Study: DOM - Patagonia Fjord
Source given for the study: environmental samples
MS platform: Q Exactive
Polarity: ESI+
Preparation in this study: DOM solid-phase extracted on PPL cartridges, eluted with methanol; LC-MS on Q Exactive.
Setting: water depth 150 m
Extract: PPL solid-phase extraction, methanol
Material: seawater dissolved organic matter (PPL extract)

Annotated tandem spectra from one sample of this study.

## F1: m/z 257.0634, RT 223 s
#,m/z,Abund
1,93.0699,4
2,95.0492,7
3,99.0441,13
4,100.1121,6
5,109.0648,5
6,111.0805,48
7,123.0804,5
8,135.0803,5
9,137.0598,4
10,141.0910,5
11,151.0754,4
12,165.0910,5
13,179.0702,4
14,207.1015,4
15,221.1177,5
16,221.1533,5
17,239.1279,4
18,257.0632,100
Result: Ion C9H14NaO7+, likely [M+Na]+ of C9H14O7; structure open. Likely class: Carboxylic acids and derivatives. This ion alone may not settle the call. Estimated probability 0.91.
Peaks:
  93.0699 = C7H9+ (loss of C2H5NaO7)
  95.0492 = C6H7O+ (loss of C3H7NaO6)
  99.0441 = C5H7O2+ (loss of C4H7NaO5)
  109.0648 = C7H9O+ (loss of C2H5NaO6)
  111.0805 = C7H11O+ (loss of C2H3NaO6)
  137.0598 = C8H9O2+ (loss of CH5NaO5)
  257.0632 = precursor

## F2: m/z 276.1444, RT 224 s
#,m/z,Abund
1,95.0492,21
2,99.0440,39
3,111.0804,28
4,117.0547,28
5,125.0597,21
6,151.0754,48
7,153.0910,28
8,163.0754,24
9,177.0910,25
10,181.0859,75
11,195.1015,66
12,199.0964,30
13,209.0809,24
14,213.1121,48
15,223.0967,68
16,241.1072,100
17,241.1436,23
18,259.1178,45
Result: Ion formula C12H22NO6+; adduct and structure open. Estimated probability 1.00.
Peaks:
  95.0492 = C6H7O+ (loss of C6H15NO5)
  99.0440 = C5H7O2+ (loss of C7H15NO4)
  111.0804 = C7H11O+ (loss of C5H11NO5)
  117.0547 = C5H9O3+ (loss of C7H13NO3)
  151.0754 = C9H11O2+ (loss of C3H11NO4)
  153.0910 = C9H13O2+ (loss of C3H9NO4)
  163.0754 = C10H11O2+ (loss of C2H11NO4)
  177.0910 = C11H13O2+ (loss of CH9NO4)
  181.0859 = C10H13O3+ (loss of C2H9NO3)
  195.1015 = C11H15O3+ (loss of CH7NO3)
  199.0964 = C10H15O4+ (loss of C2H7NO2)
  209.0809 = C11H13O4+ (loss of CH9NO2)
  213.1121 = C11H17O4+ (loss of CH5NO2)
  223.0967 = C12H15O4+ (loss of 2 H2O + NH3)
  241.1072 = C12H17O5+ (loss of H2O + NH3)
  259.1178 = C12H19O6+ (loss of NH3)

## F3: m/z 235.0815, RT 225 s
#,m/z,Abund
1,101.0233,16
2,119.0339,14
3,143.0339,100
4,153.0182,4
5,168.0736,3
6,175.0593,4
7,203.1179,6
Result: Ion C9H15O7+, likely [M+H]+ of C9H14O7; structure open. Likely class: Carboxylic acids and derivatives. Estimated probability 0.99.
Structure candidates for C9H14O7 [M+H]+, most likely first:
  Trimethyl citrate, COC(=O)CC(O)(CC(=O)OC)C(=O)OC, p=0.30
  3-ethoxycarbonyl-3-hydroxy-5-methoxy-5-oxopentanoic acid, CCOC(=O)C(O)(CC(=O)O)CC(=O)OC, p=0.05
  none of these, p=0.65
Peaks:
  101.0233 = C4H5O3+ (loss of C5H10O4)
  119.0339 = C4H7O4+ (loss of C5H8O3)
  143.0339 = C6H7O4+ (loss of C3H8O3)

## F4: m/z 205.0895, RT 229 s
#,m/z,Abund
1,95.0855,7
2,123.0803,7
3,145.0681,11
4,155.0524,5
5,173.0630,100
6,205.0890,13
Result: Ion formula C9H17O3S+; adduct and structure open. Estimated probability 0.99.
Peaks:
  95.0855 = C7H11+ (loss of C2H6O3S)
  145.0681 = C7H13OS+ (loss of C2H4O2)
  155.0524 = C8H11OS+ (loss of CH6O2)
  173.0630 = C8H13O2S+ (loss of CH4O)
  205.0890 = precursor

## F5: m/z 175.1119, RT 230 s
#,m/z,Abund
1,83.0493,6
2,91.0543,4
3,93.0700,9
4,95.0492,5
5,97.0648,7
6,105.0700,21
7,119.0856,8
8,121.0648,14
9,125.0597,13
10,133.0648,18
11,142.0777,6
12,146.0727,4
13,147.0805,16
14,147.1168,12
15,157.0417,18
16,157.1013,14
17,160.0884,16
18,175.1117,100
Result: Ion formula C12H15O+; adduct and structure open. Estimated probability 0.99.
Peaks:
  83.0493 = C5H7O+ (loss of C7H8)
  91.0543 = C7H7+ (loss of C5H8O)
  93.0700 = C7H9+ (loss of C5H6O)
  95.0492 = C6H7O+ (loss of C6H8)
  97.0648 = C6H9O+ (loss of C6H6)
  105.0700 = C8H9+ (loss of C4H6O)
  119.0856 = C9H11+ (loss of C3H4O)
  133.0648 = C9H9O+ (loss of C3H6)
  142.0777 = C11H10+•
  146.0727 = C10H10O+•
  147.0805 = C10H11O+ (loss of C2H4)
  147.1168 = C11H15+ (loss of CO)
  157.1013 = C12H13+ (loss of H2O)
  160.0884 = C11H12O+•
  175.1117 = precursor

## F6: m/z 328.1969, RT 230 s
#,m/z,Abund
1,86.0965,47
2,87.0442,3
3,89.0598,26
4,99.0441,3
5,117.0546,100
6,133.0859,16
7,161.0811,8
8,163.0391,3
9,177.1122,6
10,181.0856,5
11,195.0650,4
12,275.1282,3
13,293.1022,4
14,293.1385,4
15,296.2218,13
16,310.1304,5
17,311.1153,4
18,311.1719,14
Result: Ion formula C13H30NO8+; adduct and structure open. Estimated probability 1.00.
Peaks:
  89.0598 = C4H9O2+
  117.0546 = C5H9O3+
  161.0811 = C7H13O4+ (loss of C6H17NO4)
  177.1122 = C8H17O4+ (loss of C5H13NO4)
  181.0856 = C10H13O3+ (loss of C3H17NO5)

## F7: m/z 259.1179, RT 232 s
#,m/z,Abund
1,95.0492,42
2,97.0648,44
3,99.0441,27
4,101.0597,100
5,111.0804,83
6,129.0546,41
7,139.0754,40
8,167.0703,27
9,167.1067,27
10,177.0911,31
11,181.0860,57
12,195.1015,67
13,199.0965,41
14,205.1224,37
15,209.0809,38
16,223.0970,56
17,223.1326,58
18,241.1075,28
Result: Ion formula C12H19O6+; adduct and structure open. Estimated probability 0.99.
Peaks:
  95.0492 = C6H7O+ (loss of C6H12O5)
  97.0648 = C6H9O+ (loss of C6H10O5)
  99.0441 = C5H7O2+ (loss of C7H12O4)
  101.0597 = C5H9O2+ (loss of C7H10O4)
  111.0804 = C7H11O+ (loss of C5H8O5)
  129.0546 = C6H9O3+ (loss of C6H10O3)
  139.0754 = C8H11O2+ (loss of C4H8O4)
  167.0703 = C9H11O3+ (loss of C3H8O3)
  167.1067 = C10H15O2+ (loss of C2H4O4)
  177.0911 = C11H13O2+ (loss of CH6O4)
  181.0860 = C10H13O3+ (loss of C2H6O3)
  195.1015 = C11H15O3+ (loss of CH2O2 + H2O)
  199.0965 = C10H15O4+ (loss of C2H4O2)
  209.0809 = C11H13O4+ (loss of CH6O2)
  223.0970 = C12H15O4+ (loss of 2 H2O)
  241.1075 = C12H17O5+ (loss of H2O)

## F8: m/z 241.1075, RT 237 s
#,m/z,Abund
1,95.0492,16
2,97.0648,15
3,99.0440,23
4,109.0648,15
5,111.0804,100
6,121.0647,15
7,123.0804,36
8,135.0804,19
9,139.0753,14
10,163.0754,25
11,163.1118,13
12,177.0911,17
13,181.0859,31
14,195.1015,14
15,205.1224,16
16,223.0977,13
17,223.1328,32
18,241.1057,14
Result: Ion formula C12H17O5+; adduct and structure open. Estimated probability 1.00.
Peaks:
  95.0492 = C6H7O+ (loss of C6H10O4)
  97.0648 = C6H9O+ (loss of C6H8O4)
  99.0440 = C5H7O2+ (loss of C7H10O3)
  109.0648 = C7H9O+ (loss of C5H8O4)
  111.0804 = C7H11O+ (loss of C5H6O4)
  139.0753 = C8H11O2+ (loss of C4H6O3)
  163.0754 = C10H11O2+ (loss of C2H6O3)
  163.1118 = C11H15O+ (loss of CH2O4)
  177.0911 = C11H13O2+ (loss of CH2O2 + H2O)
  181.0859 = C10H13O3+ (loss of C2H4O2)
  195.1015 = C11H15O3+ (loss of CH2O2)
  241.1057 = precursor

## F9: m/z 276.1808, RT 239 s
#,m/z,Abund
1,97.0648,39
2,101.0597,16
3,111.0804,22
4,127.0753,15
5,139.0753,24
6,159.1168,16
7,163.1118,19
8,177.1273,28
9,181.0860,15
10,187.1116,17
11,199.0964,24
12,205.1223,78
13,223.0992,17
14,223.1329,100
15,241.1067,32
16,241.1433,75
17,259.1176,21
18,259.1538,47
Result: Ion C13H26NO5+, likely [M+NH4]+ of C13H22O5; structure open. Estimated probability 0.97.
Peaks:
  97.0648 = C6H9O+ (loss of C7H17NO4)
  101.0597 = C5H9O2+ (loss of C8H17NO3)
  111.0804 = C7H11O+ (loss of C6H15NO4)
  127.0753 = C7H11O2+ (loss of C6H15NO3)
  139.0753 = C8H11O2+ (loss of C5H15NO3)
  159.1168 = C12H15+ (loss of CH11NO5)
  163.1118 = C11H15O+ (loss of C2H11NO4)
  177.1273 = C12H17O+ (loss of CH9NO4)
  181.0860 = C10H13O3+ (loss of C3H13NO2)
  187.1116 = C13H15O+ (loss of H11NO4)
  199.0964 = C10H15O4+ (loss of C3H11NO)
  205.1223 = C13H17O2+ (loss of H9NO3)
  223.1329 = C13H19O3+ (loss of 2 H2O + NH3)
  241.1433 = C13H21O4+ (loss of H2O + NH3)
  259.1538 = C13H23O5+ (loss of NH3)

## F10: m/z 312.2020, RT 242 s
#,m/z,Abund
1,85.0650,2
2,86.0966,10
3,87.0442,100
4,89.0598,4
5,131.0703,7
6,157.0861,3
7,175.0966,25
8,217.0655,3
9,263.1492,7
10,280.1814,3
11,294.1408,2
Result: Ion C13H30NO7+, likely [M+NH4]+ of C13H26O7; structure open. Likely class: Organooxygen compounds. Estimated probability 0.95.
Structure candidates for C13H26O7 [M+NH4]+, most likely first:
  COCCOCCOCCOCCOCCOC(C)=O, p=0.18
  2-methoxy-1,4,7,10,13,16-hexaoxacyclooctadecane, COC1COCCOCCOCCOCCOCCO1, p=0.07
  COCCOCCOCCOCCOCCOCC=O, p=0.03
  none of these, p=0.72
Peaks:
  87.0442 = C4H7O2+
  89.0598 = C4H9O2+
  131.0703 = C6H11O3+ (loss of C7H19NO4)
  263.1492 = C12H23O6+ (loss of CH7NO)

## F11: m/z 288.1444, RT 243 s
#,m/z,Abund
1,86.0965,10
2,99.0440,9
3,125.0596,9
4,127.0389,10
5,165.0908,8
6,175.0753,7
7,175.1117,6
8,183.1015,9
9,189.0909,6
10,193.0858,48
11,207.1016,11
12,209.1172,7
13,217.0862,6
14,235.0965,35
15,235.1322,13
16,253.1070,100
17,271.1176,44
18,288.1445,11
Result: Ion formula C13H22NO6+; adduct and structure open. Estimated probability 1.00.
Peaks:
  99.0440 = C5H7O2+ (loss of C8H15NO4)
  127.0389 = C6H7O3+ (loss of C7H15NO3)
  175.0753 = C11H11O2+ (loss of C2H11NO4)
  175.1117 = C12H15O+ (loss of CH7NO5)
  183.1015 = C10H15O3+ (loss of C3H7NO3)
  189.0909 = C12H13O2+ (loss of CH9NO4)
  193.0858 = C11H13O3+ (loss of C2H9NO3)
  207.1016 = C12H15O3+ (loss of CH7NO3)
  209.1172 = C12H17O3+ (loss of CH5NO3)
  217.0862 = C13H13O3+ (loss of H9NO3)
  235.0965 = C13H15O4+ (loss of 2 H2O + NH3)
  253.1070 = C13H17O5+ (loss of H2O + NH3)
  271.1176 = C13H19O6+ (loss of NH3)
  288.1445 = precursor

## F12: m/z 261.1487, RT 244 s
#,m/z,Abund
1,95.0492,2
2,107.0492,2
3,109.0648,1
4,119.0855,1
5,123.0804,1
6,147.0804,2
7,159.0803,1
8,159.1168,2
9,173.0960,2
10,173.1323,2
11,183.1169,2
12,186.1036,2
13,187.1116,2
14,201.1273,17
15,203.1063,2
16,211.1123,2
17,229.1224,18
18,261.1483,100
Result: Ion formula C16H21O3+; adduct and structure open. Estimated probability 1.00.
Peaks:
  95.0492 = C6H7O+ (loss of C10H14O2)
  107.0492 = C7H7O+ (loss of C9H14O2)
  109.0648 = C7H9O+ (loss of C9H12O2)
  119.0855 = C9H11+ (loss of C7H10O3)
  147.0804 = C10H11O+ (loss of C6H10O2)
  159.0803 = C11H11O+ (loss of C5H10O2)
  159.1168 = C12H15+ (loss of C4H6O3)
  173.0960 = C12H13O+ (loss of C4H8O2)
  173.1323 = C13H17+ (loss of C3H4O3)
  183.1169 = C14H15+ (loss of C2H6O3)
  186.1036 = C13H14O+•
  187.1116 = C13H15O+ (loss of C3H6O2)
  201.1273 = C14H17O+ (loss of C2H4O2)
  203.1063 = C13H15O2+ (loss of C3H6O)
  211.1123 = C15H15O+ (loss of CH6O2)
  229.1224 = C15H17O2+ (loss of CH4O)
  261.1483 = precursor

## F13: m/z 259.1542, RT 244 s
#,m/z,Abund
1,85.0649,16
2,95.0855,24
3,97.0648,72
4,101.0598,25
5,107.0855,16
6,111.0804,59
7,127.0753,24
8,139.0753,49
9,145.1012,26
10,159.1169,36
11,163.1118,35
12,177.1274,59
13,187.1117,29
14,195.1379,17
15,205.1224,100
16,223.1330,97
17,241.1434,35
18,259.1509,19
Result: Ion formula C13H23O5+; adduct and structure open. Estimated probability 0.99.
Peaks:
  85.0649 = C5H9O+ (loss of C8H14O4)
  95.0855 = C7H11+ (loss of C6H12O5)
  97.0648 = C6H9O+ (loss of C7H14O4)
  101.0598 = C5H9O2+ (loss of C8H14O3)
  107.0855 = C8H11+ (loss of C5H12O5)
  111.0804 = C7H11O+ (loss of C6H12O4)
  127.0753 = C7H11O2+ (loss of C6H12O3)
  139.0753 = C8H11O2+ (loss of C5H12O3)
  159.1169 = C12H15+ (loss of CH8O5)
  163.1118 = C11H15O+ (loss of C2H8O4)
  177.1274 = C12H17O+ (loss of CH6O4)
  187.1117 = C13H15O+ (loss of H8O4)
  195.1379 = C12H19O2+ (loss of CH2O2 + H2O)
  205.1224 = C13H17O2+ (loss of 3 H2O)
  223.1330 = C13H19O3+ (loss of 2 H2O)
  241.1434 = C13H21O4+ (loss of H2O)

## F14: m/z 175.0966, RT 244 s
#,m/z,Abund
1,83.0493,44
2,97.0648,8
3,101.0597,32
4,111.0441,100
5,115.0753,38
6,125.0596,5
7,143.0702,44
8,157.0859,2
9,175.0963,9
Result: Ion formula C8H15O4+; adduct and structure open. Estimated probability 1.00. May be an in-source fragment of F10.
Peaks:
  83.0493 = C5H7O+ (loss of C3H8O3)
  97.0648 = C6H9O+ (loss of C2H6O3)
  101.0597 = C5H9O2+ (loss of C3H6O2)
  111.0441 = C6H7O2+ (loss of C2H8O2)
  115.0753 = C6H11O2+ (loss of C2H4O2)
  143.0702 = C7H11O3+ (loss of CH4O)
  175.0963 = precursor

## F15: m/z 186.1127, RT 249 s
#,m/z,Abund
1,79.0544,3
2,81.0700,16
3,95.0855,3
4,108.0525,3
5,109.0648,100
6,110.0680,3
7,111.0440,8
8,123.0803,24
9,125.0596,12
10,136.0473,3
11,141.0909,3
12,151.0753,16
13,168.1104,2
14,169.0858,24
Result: Ion C9H16NO3+, likely [M+NH4]+ of C9H12O3; structure open. Estimated probability 0.95.
Structure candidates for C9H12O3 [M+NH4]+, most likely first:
  3-methyl-2-(3-oxobutyl)-2H-furan-5-one, CC(=O)CCC1OC(=O)C=C1C, p=0.08
  3,5-dimethyl-5-(2-oxopropyl)furan-2-one, CC(=O)CC1(C)C=C(C)C(=O)O1, p=0.03
  none of these, p=0.89
Peaks:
  81.0700 = C6H9+ (loss of C3H7NO3)
  109.0648 = C7H9O+ (loss of C2H7NO2)
  111.0440 = C6H7O2+ (loss of C3H9NO)
  151.0753 = C9H11O2+ (loss of H2O + NH3)
  169.0858 = C9H13O3+ (loss of NH3)

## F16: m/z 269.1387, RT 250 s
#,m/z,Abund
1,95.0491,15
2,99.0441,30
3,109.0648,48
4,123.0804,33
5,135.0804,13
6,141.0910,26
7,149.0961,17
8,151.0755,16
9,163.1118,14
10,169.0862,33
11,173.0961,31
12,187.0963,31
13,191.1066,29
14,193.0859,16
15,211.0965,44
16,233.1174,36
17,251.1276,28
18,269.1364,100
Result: Unassigned.

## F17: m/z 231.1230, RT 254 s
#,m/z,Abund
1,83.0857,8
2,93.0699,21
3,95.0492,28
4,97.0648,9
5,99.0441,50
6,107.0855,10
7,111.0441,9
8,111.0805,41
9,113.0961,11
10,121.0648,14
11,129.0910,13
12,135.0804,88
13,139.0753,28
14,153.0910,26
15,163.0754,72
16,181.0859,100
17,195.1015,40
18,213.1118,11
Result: Ion C11H19O5+, likely [M+H]+ of C11H18O5; structure open. Estimated probability 0.93.
Peaks:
  83.0857 = C6H11+ (loss of C5H8O5)
  93.0699 = C7H9+ (loss of C4H10O5)
  95.0492 = C6H7O+ (loss of C5H12O4)
  97.0648 = C6H9O+ (loss of C5H10O4)
  99.0441 = C5H7O2+ (loss of C6H12O3)
  107.0855 = C8H11+ (loss of C3H8O5)
  111.0441 = C6H7O2+ (loss of C5H12O3)
  111.0805 = C7H11O+ (loss of C4H8O4)
  113.0961 = C7H13O+ (loss of C4H6O4)
  129.0910 = C7H13O2+ (loss of C4H6O3)
  139.0753 = C8H11O2+ (loss of C3H8O3)
  153.0910 = C9H13O2+ (loss of C2H6O3)
  163.0754 = C10H11O2+ (loss of CH8O3)
  181.0859 = C10H13O3+ (loss of CH6O2)
  195.1015 = C11H15O3+ (loss of 2 H2O)
  213.1118 = C11H17O4+ (loss of H2O)

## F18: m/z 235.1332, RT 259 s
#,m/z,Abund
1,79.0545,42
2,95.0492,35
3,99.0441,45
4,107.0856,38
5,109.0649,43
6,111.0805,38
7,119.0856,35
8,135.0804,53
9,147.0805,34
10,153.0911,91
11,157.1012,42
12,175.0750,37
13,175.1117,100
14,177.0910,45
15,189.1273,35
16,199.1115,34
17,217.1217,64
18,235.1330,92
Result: Ion formula C14H19O3+; adduct and structure open. Estimated probability 1.00.
Peaks:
  79.0545 = C6H7+ (loss of C8H12O3)
  95.0492 = C6H7O+ (loss of C8H12O2)
  99.0441 = C5H7O2+ (loss of C9H12O)
  107.0856 = C8H11+ (loss of C6H8O3)
  109.0649 = C7H9O+ (loss of C7H10O2)
  111.0805 = C7H11O+ (loss of C7H8O2)
  119.0856 = C9H11+ (loss of C5H8O3)
  147.0805 = C10H11O+ (loss of C4H8O2)
  153.0911 = C9H13O2+ (loss of C5H6O)
  157.1012 = C12H13+ (loss of C2H6O3)
  175.0750 = C11H11O2+ (loss of C3H8O)
  175.1117 = C12H15O+ (loss of C2H4O2)
  177.0910 = C11H13O2+ (loss of C3H6O)
  189.1273 = C13H17O+ (loss of CH2O2)
  199.1115 = C14H15O+ (loss of 2 H2O)
  217.1217 = C14H17O2+ (loss of H2O)
  235.1330 = precursor

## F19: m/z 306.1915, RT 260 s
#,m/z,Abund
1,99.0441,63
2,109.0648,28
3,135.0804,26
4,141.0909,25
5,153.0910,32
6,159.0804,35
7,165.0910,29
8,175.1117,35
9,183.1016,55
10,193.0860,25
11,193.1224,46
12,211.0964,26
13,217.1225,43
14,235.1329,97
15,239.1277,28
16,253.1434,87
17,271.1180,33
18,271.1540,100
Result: Ion C14H28NO6+, likely [M+NH4]+ of C14H24O6; structure open. Estimated probability 0.96.
Peaks:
  99.0441 = C5H7O2+
  109.0648 = C7H9O+ (loss of C7H19NO5)
  141.0909 = C8H13O2+ (loss of C6H15NO4)
  153.0910 = C9H13O2+ (loss of C5H15NO4)
  159.0804 = C11H11O+ (loss of C3H17NO5)
  175.1117 = C12H15O+ (loss of C2H13NO5)
  193.0860 = C11H13O3+ (loss of C3H15NO3)
  193.1224 = C12H17O2+ (loss of C2H11NO4)
  211.0964 = C11H15O4+ (loss of C3H13NO2)
  217.1225 = C14H17O2+ (loss of H11NO4)
  235.1329 = C14H19O3+ (loss of H9NO3)
  239.1277 = C13H19O4+ (loss of CH9NO2)
  253.1434 = C14H21O4+ (loss of 2 H2O + NH3)
  271.1540 = C14H23O5+ (loss of H2O + NH3)

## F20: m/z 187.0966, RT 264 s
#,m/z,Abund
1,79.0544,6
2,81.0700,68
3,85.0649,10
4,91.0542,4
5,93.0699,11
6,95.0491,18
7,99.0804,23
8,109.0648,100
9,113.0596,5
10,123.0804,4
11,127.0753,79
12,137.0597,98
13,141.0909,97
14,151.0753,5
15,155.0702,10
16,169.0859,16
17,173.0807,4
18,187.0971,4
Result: Level 3: related to the [M+H]+ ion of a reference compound, CC=CC(CC(=O)O)CC(=O)O, with +CH2 (+14.0157 Da). So [M+H]+ of C9H14O4. The scaffold is a hypothesis.
Peaks:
  79.0544 = C6H7+ (loss of C3H8O4)
  81.0700 = C6H9+ (loss of C3H6O4)
  85.0649 = C5H9O+ (loss of C4H6O3)
  91.0542 = C7H7+ (loss of C2H8O4)
  93.0699 = C7H9+ (loss of C2H6O4)
  95.0491 = C6H7O+ (loss of C3H8O3)
  99.0804 = C6H11O+ (loss of C3H4O3)
  109.0648 = C7H9O+ (loss of C2H6O3)
  113.0596 = C6H9O2+ (loss of C3H6O2)
  127.0753 = C7H11O2+ (loss of C2H4O2)
  137.0597 = C8H9O2+ (loss of CH6O2)
  141.0909 = C8H13O2+ (loss of CH2O2)
  151.0753 = C9H11O2+ (loss of 2 H2O)
  155.0702 = C8H11O3+ (loss of CH4O)
  169.0859 = C9H13O3+ (loss of H2O)
  187.0971 = precursor

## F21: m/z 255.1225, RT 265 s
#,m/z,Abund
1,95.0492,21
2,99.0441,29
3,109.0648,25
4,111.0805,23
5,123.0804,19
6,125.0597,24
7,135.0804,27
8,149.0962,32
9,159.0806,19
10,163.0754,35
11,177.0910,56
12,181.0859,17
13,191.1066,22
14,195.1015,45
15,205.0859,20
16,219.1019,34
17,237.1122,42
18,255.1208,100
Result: No annotation.

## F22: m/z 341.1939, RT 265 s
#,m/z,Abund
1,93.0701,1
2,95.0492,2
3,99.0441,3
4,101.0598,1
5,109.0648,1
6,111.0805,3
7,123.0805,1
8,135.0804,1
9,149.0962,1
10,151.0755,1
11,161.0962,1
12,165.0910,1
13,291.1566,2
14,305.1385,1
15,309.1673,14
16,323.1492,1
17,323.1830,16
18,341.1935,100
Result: Ion C16H30NaO6+, likely [M+Na]+ of C16H30O6; structure open. Estimated probability 0.95.
Peaks:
  93.0701 = C7H9+
  95.0492 = C6H7O+
  99.0441 = C5H7O2+
  101.0598 = C5H9O2+
  109.0648 = C7H9O+
  111.0805 = C7H11O+
  151.0755 = C9H11O2+ (loss of C7H19NaO4)
  161.0962 = C11H13O+ (loss of C5H17NaO5)
  309.1673 = C15H26NaO5+ (loss of CH4O)
  323.1830 = C16H28NaO5+ (loss of H2O)
  341.1935 = precursor

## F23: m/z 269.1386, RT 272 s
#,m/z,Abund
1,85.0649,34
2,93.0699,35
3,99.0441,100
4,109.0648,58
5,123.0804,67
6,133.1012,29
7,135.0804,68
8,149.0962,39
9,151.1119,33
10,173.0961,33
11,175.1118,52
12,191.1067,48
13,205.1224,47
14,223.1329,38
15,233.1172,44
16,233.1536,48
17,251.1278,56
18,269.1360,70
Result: No annotation.

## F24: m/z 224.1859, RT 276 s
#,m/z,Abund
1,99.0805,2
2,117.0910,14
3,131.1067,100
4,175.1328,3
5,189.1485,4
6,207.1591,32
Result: Ion C10H26NO4+, likely [M+NH4]+ of C10H22O4; structure open. Likely class: Organooxygen compounds. Estimated probability 0.99.
Structure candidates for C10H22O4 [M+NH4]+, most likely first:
  COCC(C)OCC(C)OCC(C)O, p=0.08
  3-[3-(3-methoxypropoxy)propoxy]propan-1-ol, COCCCOCCCOCCCO, p=0.07
  1-[1-(2-methoxypropoxy)propan-2-yloxy]propan-2-ol, COC(C)COCC(C)OCC(C)O, p=0.07
  1-[2-(2-methoxypropoxy)propoxy]propan-2-ol, COC(C)COC(C)COCC(C)O, p=0.03
  none of these, p=0.75
Peaks:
  117.0910 = C6H13O2+ (loss of C4H13NO2)
  131.1067 = C7H15O2+ (loss of C3H11NO2)
  207.1591 = C10H23O4+ (loss of NH3)

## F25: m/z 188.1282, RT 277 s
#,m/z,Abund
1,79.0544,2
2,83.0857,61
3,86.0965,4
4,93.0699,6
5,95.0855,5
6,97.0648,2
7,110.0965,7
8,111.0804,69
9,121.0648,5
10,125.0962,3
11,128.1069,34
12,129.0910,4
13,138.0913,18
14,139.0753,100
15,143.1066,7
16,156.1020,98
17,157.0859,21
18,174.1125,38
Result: Ion C9H18NO3+, likely [M+H]+ of C9H17NO3; structure open. Likely class: Fatty Acyls. Estimated probability 0.93.
Structure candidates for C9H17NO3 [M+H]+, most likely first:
  methyl 8-amino-8-oxooctanoate, COC(=O)CCCCCCC(N)=O, p=0.35
  9-amino-9-oxononanoic acid, NC(=O)CCCCCCCC(=O)O, p=0.04
  none of these, p=0.61
Peaks:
  83.0857 = C6H11+ (loss of C3H7NO3)
  86.0965 = C5H12N+ (loss of C4H6O3)
  93.0699 = C7H9+ (loss of C2H9NO3)
  95.0855 = C7H11+ (loss of C2H7NO3)
  110.0965 = C7H12N+ (loss of C2H6O3)
  111.0804 = C7H11O+ (loss of C2H7NO2)
  128.1069 = C7H14NO+ (loss of C2H4O2)
  138.0913 = C8H12NO+ (loss of CH6O2)
  139.0753 = C8H11O2+ (loss of CH7NO)
  143.1066 = C8H15O2+ (loss of CH3NO)
  156.1020 = C8H14NO2+ (loss of CH4O)
  157.0859 = C8H13O3+ (loss of CH5N)
  174.1125 = C8H16NO3+ (loss of CH2)

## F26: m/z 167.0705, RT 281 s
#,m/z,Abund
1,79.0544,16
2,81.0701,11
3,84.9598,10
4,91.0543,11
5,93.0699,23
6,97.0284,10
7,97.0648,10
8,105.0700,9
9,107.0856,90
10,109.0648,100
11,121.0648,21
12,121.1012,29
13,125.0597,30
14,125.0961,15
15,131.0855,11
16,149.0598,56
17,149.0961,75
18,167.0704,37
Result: Ion formula C9H11O3+; adduct and structure open. Estimated probability 1.00.
Peaks:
  79.0544 = C6H7+ (loss of C3H4O3)
  81.0701 = C6H9+ (loss of C3H2O3)
  91.0543 = C7H7+ (loss of C2H4O3)
  93.0699 = C7H9+ (loss of C2H2O3)
  97.0284 = C5H5O2+ (loss of C4H6O)
  97.0648 = C6H9O+ (loss of C3H2O2)
  105.0700 = C8H9+ (loss of CH2O3)
  109.0648 = C7H9O+ (loss of C2H2O2)
  149.0598 = C9H9O2+ (loss of H2O)
  167.0704 = precursor

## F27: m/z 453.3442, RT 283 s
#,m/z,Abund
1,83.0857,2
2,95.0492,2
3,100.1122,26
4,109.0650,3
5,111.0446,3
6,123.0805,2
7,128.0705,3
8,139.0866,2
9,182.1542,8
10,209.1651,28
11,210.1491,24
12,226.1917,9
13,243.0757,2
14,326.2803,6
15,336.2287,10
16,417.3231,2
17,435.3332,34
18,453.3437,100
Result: Ion formula C24H45N4O4+; adduct and structure open. Likely class: Lactams. Estimated probability 1.00.
Peaks:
  83.0857 = C6H11+
  95.0492 = C6H7O+
  100.1122 = C6H14N+
  109.0650 = C7H9O+
  111.0446 = C6H7O2+
  128.0705 = C6H10NO2+
  139.0866 = C7H11N2O+
  182.1542 = C11H20NO+
  209.1651 = C12H21N2O+
  210.1491 = C12H20NO2+
  226.1917 = C12H24N3O+
  326.2803 = C18H36N3O2+ (loss of C6H9NO2)
  336.2287 = C18H30N3O3+ (loss of C6H15NO)
  417.3231 = C24H41N4O2+ (loss of 2 H2O)
  435.3332 = C24H43N4O3+ (loss of H2O)
  453.3437 = precursor

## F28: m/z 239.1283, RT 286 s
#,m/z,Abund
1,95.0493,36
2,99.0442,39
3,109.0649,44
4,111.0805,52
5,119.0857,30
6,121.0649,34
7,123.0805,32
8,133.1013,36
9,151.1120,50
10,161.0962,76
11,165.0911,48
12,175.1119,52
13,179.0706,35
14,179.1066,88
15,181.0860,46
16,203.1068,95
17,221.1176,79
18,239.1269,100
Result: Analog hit: artemisinin | CC1CCC2C(C)C(=O)OC3OC4(C)CCC1C32OO4 | [M+H-H2O]+ | delta -26.0157 | -C2H2. That gives C13H19O4+. The link is tentative.
Peaks:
  95.0493 = C6H7O+ (loss of C7H12O3)
  99.0442 = C5H7O2+ (loss of C8H12O2)
  109.0649 = C7H9O+ (loss of C6H10O3)
  119.0857 = C9H11+ (loss of C4H8O4)
  151.1120 = C10H15O+ (loss of C3H4O3)
  161.0962 = C11H13O+ (loss of C2H6O3)
  175.1119 = C12H15O+ (loss of CH2O2 + H2O)
  179.1066 = C11H15O2+ (loss of C2H4O2)
  181.0860 = C10H13O3+ (loss of C3H6O)
  203.1068 = C13H15O2+ (loss of 2 H2O)
  221.1176 = C13H17O3+ (loss of H2O)
  239.1269 = precursor

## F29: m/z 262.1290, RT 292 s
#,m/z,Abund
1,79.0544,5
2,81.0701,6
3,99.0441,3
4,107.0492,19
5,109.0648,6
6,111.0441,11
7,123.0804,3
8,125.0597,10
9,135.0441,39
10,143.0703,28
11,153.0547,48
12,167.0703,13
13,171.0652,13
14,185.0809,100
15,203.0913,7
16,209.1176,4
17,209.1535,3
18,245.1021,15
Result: Ion C11H20NO6+, likely [M+NH4]+ of C11H16O6; structure open. Estimated probability 1.00.
Peaks:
  79.0544 = C6H7+ (loss of C5H13NO6)
  81.0701 = C6H9+ (loss of C5H11NO6)
  107.0492 = C7H7O+ (loss of C4H13NO5)
  109.0648 = C7H9O+ (loss of C4H11NO5)
  111.0441 = C6H7O2+ (loss of C5H13NO4)
  135.0441 = C8H7O2+ (loss of C3H13NO4)
  143.0703 = C7H11O3+ (loss of C4H9NO3)
  153.0547 = C8H9O3+ (loss of C3H11NO3)
  167.0703 = C9H11O3+ (loss of C2H9NO3)
  171.0652 = C8H11O4+ (loss of C3H9NO2)
  185.0809 = C9H13O4+ (loss of C2H7NO2)
  203.0913 = C9H15O5+ (loss of C2H5NO)
  245.1021 = C11H17O6+ (loss of NH3)
